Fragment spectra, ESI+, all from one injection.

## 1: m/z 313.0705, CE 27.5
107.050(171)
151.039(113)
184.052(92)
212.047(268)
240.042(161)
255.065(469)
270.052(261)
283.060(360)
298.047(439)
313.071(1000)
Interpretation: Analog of 1-O-Methylparietin (COc1cc(OC)c2c(c1)C(=O)c1cc(C)cc(O)c1C2=O); mass difference +13.9793, +O -H2. Likely C17H12O6, observed as [M+H]+. Treat the relationship as a lead only.
Annotated peaks: 212.047 = C13H8O3+•; 240.042 = C14H8O4+•; 255.065 = C15H11O4+ loss of C2H2O2; 270.052 = C15H10O5+•; 283.060 = C16H11O5+ loss of CH2O; 298.047 = C16H10O6+•; 313.071 = C17H13O6+ precursor

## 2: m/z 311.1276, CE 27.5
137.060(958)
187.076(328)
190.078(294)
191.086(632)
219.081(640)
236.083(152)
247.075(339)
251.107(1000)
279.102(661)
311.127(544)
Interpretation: Composition C19H19O4+; not identified further. Estimated probability 1.00.
Annotated peaks: 137.060 = C8H9O2+; 187.076 = C12H11O2+; 190.078 = C15H10+•; 191.086 = C15H11+; 219.081 = C16H11O+ loss of C3H8O3; 236.083 = C16H12O2+•; 247.075 = C17H11O2+ loss of C2H8O2; 251.107 = C17H15O2+ loss of C2H4O2; 279.102 = C18H15O3+ loss of CH4O; 311.127 = C19H19O4+ precursor

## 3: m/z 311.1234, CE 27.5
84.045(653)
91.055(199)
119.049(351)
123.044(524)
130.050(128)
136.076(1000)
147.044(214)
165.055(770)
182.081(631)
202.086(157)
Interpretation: [M+H]+ of Glutamyltyrosine (C14H18N2O6); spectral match. NC(CCC(O)=NC(Cc1ccc(O)cc1)C(=O)O)C(=O)O A positional isomer or stereoisomer could give the same spectrum.
Annotated peaks: 84.045 = C4H6NO+; 91.055 = C7H7+ benzyl/tropylium; 119.049 = C8H7O+; 123.044 = C7H7O2+; 130.050 = C5H8NO3+; 136.076 = C8H10NO+ tyrosine immonium; 147.044 = C9H7O2+; 165.055 = C9H9O3+; 182.081 = C9H12NO3+; 202.086 = C12H12NO2+

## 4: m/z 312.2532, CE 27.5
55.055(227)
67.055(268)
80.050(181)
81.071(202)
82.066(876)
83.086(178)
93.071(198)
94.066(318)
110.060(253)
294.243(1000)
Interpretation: Composition C18H34NO3+; not identified further. Estimated probability 0.99.
Annotated peaks: 55.055 = C4H7+; 67.055 = C5H7+; 80.050 = C5H6N+; 81.071 = C6H9+; 82.066 = C5H8N+; 83.086 = C6H11+; 93.071 = C7H9+; 94.066 = C6H8N+; 110.060 = C6H8NO+; 294.243 = C18H32NO2+ loss of H2O

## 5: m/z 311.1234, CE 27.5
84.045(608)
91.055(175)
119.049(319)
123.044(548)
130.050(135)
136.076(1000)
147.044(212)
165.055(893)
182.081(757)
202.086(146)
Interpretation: Level 2: Glutamyltyrosine | C14H18N2O6 | [M+H]+ | NC(CCC(O)=NC(Cc1ccc(O)cc1)C(=O)O)C(=O)O No standard was run, so an isomer is possible.
Annotated peaks: 84.045 = C4H6NO+; 91.055 = C7H7+ benzyl/tropylium; 119.049 = C8H7O+; 123.044 = C7H7O2+; 130.050 = C5H8NO3+; 136.076 = C8H10NO+ tyrosine immonium; 147.044 = C9H7O2+; 165.055 = C9H9O3+; 182.081 = C9H12NO3+; 202.086 = C12H12NO2+

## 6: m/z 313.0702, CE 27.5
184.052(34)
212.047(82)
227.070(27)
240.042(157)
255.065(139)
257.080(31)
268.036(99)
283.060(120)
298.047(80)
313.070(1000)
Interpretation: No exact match. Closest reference: 1-O-Methylparietin, COc1cc(OC)c2c(c1)C(=O)c1cc(C)cc(O)c1C2=O ([M+H]+ 299.0914), shifted by +13.9793 (+O -H2). Likely C17H12O6, observed as [M+H]+. Treat the relationship as a lead only.
Annotated peaks: 212.047 = C13H8O3+•; 227.070 = C14H11O3+ loss of C3H2O3; 240.042 = C14H8O4+•; 255.065 = C15H11O4+ loss of C2H2O2; 268.036 = C15H8O5+•; 283.060 = C16H11O5+ loss of CH2O; 298.047 = C16H10O6+•; 313.070 = C17H13O6+ precursor

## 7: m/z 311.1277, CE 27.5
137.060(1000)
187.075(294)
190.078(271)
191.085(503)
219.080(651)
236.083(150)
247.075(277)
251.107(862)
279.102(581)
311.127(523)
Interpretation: Composition C19H19O4+; not identified further. Estimated probability 1.00.
Annotated peaks: 137.060 = C8H9O2+; 187.075 = C12H11O2+; 190.078 = C15H10+•; 191.085 = C15H11+; 219.080 = C16H11O+ loss of C3H8O3; 236.083 = C16H12O2+•; 247.075 = C17H11O2+ loss of C2H8O2; 251.107 = C17H15O2+ loss of C2H4O2; 279.102 = C18H15O3+ loss of CH4O; 311.127 = C19H19O4+ precursor

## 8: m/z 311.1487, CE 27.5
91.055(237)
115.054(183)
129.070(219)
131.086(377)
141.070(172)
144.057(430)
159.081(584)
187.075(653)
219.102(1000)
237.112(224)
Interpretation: Likely formula C16H22O6 ([M+H]+, ion C16H23O6+). Estimated probability 0.92.
Annotated peaks: 91.055 = C7H7+; 115.054 = C9H7+; 129.070 = C10H9+; 131.086 = C10H11+; 141.070 = C11H9+; 144.057 = C10H8O+•; 159.081 = C11H11O+; 219.102 = C13H15O3+ loss of C3H8O3; 237.112 = C13H17O4+ loss of C3H6O2

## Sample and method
Species named by the depositors: Indigofera bungeana
Mass spectrometer: Q Exactive
Data set: Reference metabolome of Indigofera bungeana, several tissues, redundant spectra removed
